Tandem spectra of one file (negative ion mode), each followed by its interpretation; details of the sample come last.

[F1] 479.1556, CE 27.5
HIGH (> 20 %): 59.0137 [C2H3O2-] 68.9980 [C3HO2-] 71.0138 [C3H3O2-] 85.0296 [C4H5O2-] 101.0244 [C4H5O3-] 111.0083 [C5H3O3-] 127.0399 [C6H7O3-] 179.0346 [C9H7O4-] 197.0455 [C9H9O5-] 291.0872 [C15H15O6-]
-> Likely formula C23H28O11 ([M-H]-, ion C23H27O11-).

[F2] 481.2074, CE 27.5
HIGH (> 20 %): 155.1076 [C9H15O2-] 481.2072 [C24H33O10- (precursor)]
MID (5–20 %): 59.0137 [C2H3O2-] 71.0137 [C3H3O2-] 119.0502 [C8H7O-] 137.0971 [C9H13O-] 199.0972 [C10H15O4-]
LOW (≤ 5 %): 89.0244 [C3H5O3-] 101.0242 [C4H5O3-] 181.0870 [C10H13O3-]
-> Likely formula C24H34O10 ([M-H]-, ion C24H33O10-).
Possible structures for C24H34O10 [M-H]- (probability): CC(=CCCC(C)CC(=O)O)C(=O)OCC1OC(OCCc2ccc(O)cc2)C(O)C(O)C1O (in silico): 0.12; other: 0.88

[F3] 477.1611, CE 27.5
HIGH (> 20 %): 57.0344 [C3H5O-] 59.0137 [C2H3O2-] 71.0138 [C3H3O2-] 89.0243 [C3H5O3-] 99.0451 [C5H7O2-] 101.0243 [C4H5O3-] 161.0455 [C6H9O5-]
MID (5–20 %): 113.0244 [C5H5O3-] 135.0300 [C4H7O5-] 477.1598 [C20H29O13- (precursor)]
-> Composition C20H29O13-; not identified further.

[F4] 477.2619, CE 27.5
HIGH (> 20 %): 78.9589 [O3P-] 152.9958 [C3H6O5P-] 171.0066 [C3H8O6P-] 279.2325
MID (5–20 %): 58.9263 59.0138 [C2H3O2-] 71.0136 [C3H3O2-] 96.9697 [H2O4P-] 293.2464 386.3618
-> Likely formula C23H43O8P ([M-H]-, ion C23H42O8P-).

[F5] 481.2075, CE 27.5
HIGH (> 20 %): 123.0451 [C7H7O2-] 153.0556 [C8H9O3-]
LOW (≤ 5 %): 154.0588
-> Composition C24H33O10-; not identified further.

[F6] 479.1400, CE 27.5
HIGH (> 20 %): 59.0137 [C2H3O2-] 71.0137 [C3H3O2-] 89.0244 [C3H5O3-] 101.0243 [C4H5O3-] 125.0243 [C6H5O3-] 131.0350 [C5H7O4-] 149.0454 [C5H9O5-] 293.0873
MID (5–20 %): 97.0295 [C5H5O2-] 191.0559 [C7H11O6-]
-> Likely formula C18H26O12 ([M+HCOO]-, ion C19H27O14-). Class: Organooxygen compounds.

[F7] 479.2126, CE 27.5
HIGH (> 20 %): 59.0137 [C2H3O2-] 71.0138 [C3H3O2-] 89.0244 [C3H5O3-] 99.0087 [C4H3O3-] 101.0244 [C4H5O3-] 149.0454 [C5H9O5-] 479.2137 [C21H35O12- (precursor)]
MID (5–20 %): 73.0294 [C3H5O2-] 131.0349 [C5H7O4-] 191.0560 [C7H11O6-]
-> Composition C21H35O12-; not identified further.

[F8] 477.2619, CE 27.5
HIGH (> 20 %): 61.9882 78.9590 [O3P-] 152.9954 [C3H6O5P-] 279.2326
MID (5–20 %): 59.0137 [C2H3O2-] 171.0063 [C3H8O6P-] 193.0863 477.2655 [C23H42O8P- (precursor)]
-> Composition C23H42O8P-; not identified further.

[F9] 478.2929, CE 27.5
HIGH (> 20 %): 78.9589 [O3P-] 281.2480 478.2932 [C23H45NO7P- (precursor)]
MID (5–20 %): 196.0377 [C5H11NO5P-] 282.2513
LOW (≤ 5 %): 61.9882 140.0116 [C2H7NO4P-] 152.9959 214.0480
-> lysophosphatidylethanolamine; LPE 18:1; C23H46NO7P; [M-H]-. Double-bond position and branching are not determined.

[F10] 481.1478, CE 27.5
HIGH (> 20 %): 59.0137 [C2H3O2-] 113.0244 [C5H5O3-] 445.1716 [C20H29O11-]
MID (5–20 %): 71.0137 [C3H3O2-] 85.0295 [C4H5O2-] 89.0244 [C3H5O3-] 101.0242 [C4H5O3-] 119.0498 [C8H7O-] 283.0965 [C11H20ClO6-] 446.1729
-> Likely formula C20H30O11 ([M+Cl]-, ion C20H30ClO11-).
Possible structures for C20H30O11 [M+Cl]- (probability): CC1OC(OC2C(O)C(CO)OC(OCCc3ccc(O)cc3)C2O)C(O)C(O)C1O (in silico): 0.19; other: 0.81

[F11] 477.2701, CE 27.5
HIGH (> 20 %): 59.0137 [C2H3O2-] 71.0137 [C3H3O2-] 135.0451 [C8H7O2-] 417.2486
MID (5–20 %): 61.9882 85.0294 [C4H5O2-] 101.0243 [C4H5O3-] 113.0244 [C5H5O3-] 161.0454 [C6H9O5-] 179.0345 [C9H7O4-]
-> Composition C23H41O10-; not identified further. Class: Prenol lipids.

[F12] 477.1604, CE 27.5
HIGH (> 20 %): 57.0344 [C3H5O-] 99.0451 [C5H7O2-] 101.0243 [C4H5O3-] 161.0454 [C6H9O5-]
MID (5–20 %): 59.0137 [C2H3O2-] 71.0137 [C3H3O2-] 89.0244 [C3H5O3-] 113.0244 [C5H5O3-] 135.0296 [C4H7O5-] 477.1608 [C20H29O13- (precursor)]
-> Likely formula C20H30O13 ([M-H]-, ion C20H29O13-).

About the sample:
Species named by the depositors: Osmanthus fragrans
Instrument: Q Exactive
Title: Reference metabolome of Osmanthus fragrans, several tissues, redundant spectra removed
